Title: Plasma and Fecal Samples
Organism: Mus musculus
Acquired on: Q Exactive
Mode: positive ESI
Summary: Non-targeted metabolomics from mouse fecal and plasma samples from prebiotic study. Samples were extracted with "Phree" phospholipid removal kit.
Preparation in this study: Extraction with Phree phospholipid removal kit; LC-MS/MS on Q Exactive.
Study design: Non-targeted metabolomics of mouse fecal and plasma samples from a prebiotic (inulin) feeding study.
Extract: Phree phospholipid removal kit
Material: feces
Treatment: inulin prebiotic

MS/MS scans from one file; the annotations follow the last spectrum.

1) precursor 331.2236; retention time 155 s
(81.034,3%) (84.081,99%)[C5H10N+] (86.097,3%)[C5H12N+] (116.071,7%)[C5H10NO2+] (117.074,3%) (130.086,100%)[C6H12NO2+] (166.123,2%) (184.133,5%)[C10H18NO2+] (187.144,5%) (188.148,6%)
(202.144,3%)[C10H20NO3+] (267.207,4%) (268.191,35%)[C15H26NO3+] (313.177,2%) (313.213,4%)[C16H29N2O4+] (314.197,3%)[C16H28NO5+] (331.223,95%)[C16H31N2O5+ precursor]
2) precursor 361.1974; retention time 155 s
(86.097,7%)[C5H12N+] (96.045,3%) (98.097,4%) (114.055,3%) (116.071,12%)[C5H10NO2+] (164.107,17%)[C10H14NO+] (166.123,5%)[C10H16NO+] (182.118,9%)[C10H16NO2+] (194.081,5%)[C10H12NO3+] (200.128,100%)[C10H18NO3+]
(210.112,3%) (212.092,4%) (218.139,15%)[C10H20NO4+] (229.155,8%)[C11H21N2O3+] (307.165,47%)[C16H23N2O4+] (325.176,31%)[C16H25N2O5+] (343.186,25%)[C16H27N2O6+] (361.197,7%)[C16H29N2O7+ precursor]
3) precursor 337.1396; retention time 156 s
(130.065,15%)[C9H8N+] (132.081,18%)[C9H10N+] (142.050,11%)[C6H8NO3+] (144.081,14%)[C10H10N+] (146.060,39%)[C9H8NO+] (156.081,27%)[C11H10N+] (168.081,15%)[C12H10N+] (183.092,14%)[C12H11N2+] (188.055,19%)[C7H10NO5+] (188.071,73%)[C11H10NO2+]
(202.087,14%)[C12H12NO2+] (229.097,100%)[C13H13N2O2+] (246.113,13%)[C14H16NO3+] (271.108,18%)[C15H15N2O3+] (301.118,32%)[C16H17N2O4+] (302.102,47%)[C16H16NO5+] (319.129,30%)[C16H19N2O5+] (337.137,11%)[C16H21N2O6+ precursor]
4) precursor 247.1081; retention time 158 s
(86.097,6%) (130.065,8%)[C9H8N+] (144.081,13%)[C10H10N+] (146.060,8%)[C9H8NO+] (155.118,9%) (156.081,100%)[C11H10N+] (160.076,9%)[C10H10NO+] (168.081,14%)[C12H10N+] (170.060,12%)[C11H8NO+] (174.092,22%)[C11H12NO+]
(184.076,15%)[C12H10NO+] (185.107,7%)[C12H13N2+] (188.071,16%)[C11H10NO2+] (202.087,8%)[C12H12NO2+] (212.071,7%)[C13H10NO2+] (229.097,16%)[C13H13N2O2+] (230.081,31%)[C13H12NO3+] (247.108,95%)[C13H15N2O3+ precursor]
5) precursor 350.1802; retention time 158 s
(81.034,11%)[C5H5O+] (109.102,5%)[C8H13+] (111.044,9%)[C6H7O2+] (131.058,10%) (154.123,28%)[C9H16NO+] (172.133,28%)[C9H18NO2+] (184.133,8%)[C10H18NO2+] (195.074,5%) (232.133,5%)[C14H18NO2+] (250.144,52%)[C14H20NO3+]
(268.154,17%)[C14H22NO4+] (278.139,4%)[C15H20NO4+] (286.165,64%)[C14H24NO5+] (296.149,100%)[C15H22NO5+] (304.176,5%)[C14H26NO6+] (314.160,33%)[C15H24NO6+] (320.158,6%) (332.170,71%)[C15H26NO7+]
6) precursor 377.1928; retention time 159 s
(84.045,6%)[C4H6NO+] (86.097,11%)[C5H12N+] (99.045,10%)[C5H7O2+] (117.055,24%)[C5H9O3+] (130.050,11%)[C5H8NO3+] (132.102,4%) (188.092,14%)[C8H14NO4+] (190.107,7%)[C8H16NO4+] (200.092,12%)[C9H14NO4+] (202.108,8%)[C9H16NO4+]
(218.102,100%)[C9H16NO5+] (228.087,5%)[C10H14NO5+] (233.150,8%)[C10H21N2O4+] (245.113,6%)[C10H17N2O5+] (313.176,6%)[C15H25N2O5+] (331.186,25%)[C15H27N2O6+] (359.182,8%)[C16H27N2O7+] (377.192,18%)[C16H29N2O8+ precursor]
7) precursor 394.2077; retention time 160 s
(84.081,4%)[C5H10N+] (85.029,2%) (86.097,3%) (97.029,23%)[C5H5O2+] (111.044,5%)[C6H7O2+] (115.039,16%)[C5H7O3+] (120.081,22%)[C8H10N+] (146.081,14%)[C6H12NO3+] (148.061,3%) (166.123,3%)
(184.133,4%) (202.144,100%)[C10H20NO3+] (219.149,14%) (220.155,12%)[C10H22NO4+] (247.145,5%) (295.129,4%) (376.197,63%)[C17H30NO8+] (394.205,12%)[C17H32NO9+ precursor]
8) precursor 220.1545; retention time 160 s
(86.098,2%) (88.041,13%) (88.114,3%) (100.114,4%) (124.112,3%) (130.123,2%) (142.123,20%)[C8H16NO+] (146.081,21%)[C6H12NO3+] (160.133,4%) (166.123,2%)
(184.133,9%)[C10H18NO2+] (202.144,100%)[C10H20NO3+] (220.154,37%)[C10H22NO4+ precursor]
9) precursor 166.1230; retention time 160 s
(96.045,40%)[C5H6NO+] (103.055,2%)[C8H7+] (110.060,3%)[C6H8NO+] (120.081,41%)[C8H10N+] (131.049,2%) (166.123,100%)[C10H16NO+ precursor]
10) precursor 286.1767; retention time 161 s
(75.056,5%)[C2H7N2O+] (84.045,2%) (86.097,20%)[C5H12N+] (88.040,2%) (114.103,6%)[C5H12N3+] (116.071,100%)[C5H10NO2+] (128.107,4%) (143.118,42%)[C7H15N2O+] (166.123,3%) (171.113,6%)[C8H15N2O2+]
(251.095,4%) (269.150,4%)[C13H21N2O4+] (286.176,3%)[C13H24N3O4+ precursor]
11) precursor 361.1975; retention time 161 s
(86.097,5%)[C5H12N+] (96.045,3%) (114.055,3%) (116.071,14%)[C5H10NO2+] (164.107,17%)[C10H14NO+] (166.123,6%)[C10H16NO+] (170.081,3%) (182.118,9%)[C10H16NO2+] (194.081,5%)[C10H12NO3+] (200.128,100%)[C10H18NO3+]
(210.113,4%)[C11H16NO3+] (212.092,3%) (218.139,14%)[C10H20NO4+] (229.155,10%)[C11H21N2O3+] (307.165,56%)[C16H23N2O4+] (325.176,34%)[C16H25N2O5+] (343.186,26%)[C16H27N2O6+] (361.197,7%)[C16H29N2O7+ precursor]
12) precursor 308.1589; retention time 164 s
(84.081,3%)[C5H10N+] (86.097,3%)[C5H12N+] (98.022,3%)[C2H5NNaO2+] (115.087,4%)[C5H11N2O+] (116.071,2%) (120.081,3%)[C8H10N+] (137.107,2%)[C8H13N2+] (138.053,25%)[C5H9NNaO2+] (143.081,2%)[C6H11N2O2+] (154.084,2%)
(166.086,4%)[C9H12NO2+] (211.106,53%)[C8H16N2NaO3+] (264.207,2%) (266.186,2%) (267.168,8%) (308.158,100%)[C13H23N3NaO4+ precursor]

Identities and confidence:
1 (331.2236): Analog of Lys-C8:0 (CCCCCCCC(=O)NC(CCCCN)C(=O)O); mass difference +58.0055, +C2H2O2. 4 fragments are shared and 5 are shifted. Likely C16H30N2O5, observed as [M+H]+. The link is tentative.
2 (361.1974): Likely formula C16H28N2O7 ([M+H]+, ion C16H29N2O7+). Class: Carboxylic acids and derivatives. Estimated probability 0.79.
3 (337.1396): Likely formula C16H20N2O6 ([M+H]+, ion C16H21N2O6+).
Possible structures for C16H20N2O6 [M+H]+ (probability): NC(Cc1cn(C2OCC(O)C(O)C2O)c2ccccc12)C(=O)O (8%); NC(Cc1c(C2OCC(O)C(O)C2O)[nH]c2ccccc12)C(=O)O (8%); NC(Cc1cn(C2OC(CO)C(O)C2O)c2ccccc12)C(=O)O (in silico) (5%); O=C(O)C1Cc2c([nH]c3ccccc23)C(C(O)C(O)C(O)CO)N1 (5%); not listed (74%)
4 (247.1081): Likely formula C13H14N2O3 ([M+H]+, ion C13H15N2O3+).
Possible structures for C13H14N2O3 [M+H]+ (probability): O=C(O)C1Cc2c([nH]c3ccccc23)C(CO)N1 (43%); 2-amino-5-(1H-indol-3-yl)-4-oxopentanoic acid, NC(CC(=O)Cc1c[nH]c2ccccc12)C(=O)O (4%); not listed (53%)
5 (350.1802): C15H28NO8+ fits the precursor and fragments; [M+H]+ of C15H27NO8. Structure not assigned.
6 (377.1928): Likely formula C16H28N2O8 ([M+H]+, ion C16H29N2O8+).
7 (394.2077): Formula only (level 4): C17H31NO9, [M+H]+.
8 (220.1545): The ion is C10H22NO4+.
9 (166.1230): The ion is C10H16NO+.
10 (286.1767): Likely formula C13H23N3O4 ([M+H]+, ion C13H24N3O4+). Class: Carboxylic acids and derivatives.
11 (361.1975): Likely formula C16H28N2O7 ([M+H]+, ion C16H29N2O7+). Class: Carboxylic acids and derivatives.
12 (308.1589): Likely formula C13H23N3O4 ([M+Na]+, ion C13H23N3NaO4+). Estimated probability 0.91.
